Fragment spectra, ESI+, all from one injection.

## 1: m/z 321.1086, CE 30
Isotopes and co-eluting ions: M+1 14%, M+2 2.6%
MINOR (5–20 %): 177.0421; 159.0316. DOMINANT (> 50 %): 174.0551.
Ion C15H17N2O6+, likely [M+H]+ of C15H16N2O6; structure open. RT = 5.4 min.
Fragment ions: 174.0551 C10H8NO2+ | 177.0421 C9H7NO3+•
Candidates for C15H16N2O6 [M+H]+, with the chance of each: COn1cc(C(=O)NC(CCC(=O)O)C(=O)O)c2ccccc21 (in silico), p=0.20 | COc1cccc2[nH]cc(C(=O)NC(CCC(=O)O)C(=O)O)c12 (in silico), p=0.03 | other, p=0.77

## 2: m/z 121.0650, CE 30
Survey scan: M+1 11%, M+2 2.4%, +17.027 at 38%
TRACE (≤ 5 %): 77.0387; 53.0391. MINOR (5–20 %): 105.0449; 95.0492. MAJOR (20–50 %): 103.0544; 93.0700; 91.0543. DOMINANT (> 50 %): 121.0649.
Composition C8H9O+; not identified further. RT = 5.4 min.
Fragment ions: 53.0391 C4H5+ | 77.0387 C6H5+ | 91.0543 C7H7+ | 93.0700 C7H9+ | 95.0492 C6H7O+ | 103.0544 C8H7+ | 121.0649 C8H9O+ (precursor)

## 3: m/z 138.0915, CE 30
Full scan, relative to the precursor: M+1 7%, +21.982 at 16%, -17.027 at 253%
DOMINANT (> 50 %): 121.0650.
Composition C8H12NO+; not identified further. RT = 5.4 min.
Fragment ions: 121.0650 C8H9O+

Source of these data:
Sample origin: Arabidopsis thaliana
Mass spectrometer: Thermo Q Exactive HF hybrid Orbitrap
Material: plant tissue
Method: HILIC amide, positive mode
Data set: Arabidopsis Nit1 knockout metabolomics
Repository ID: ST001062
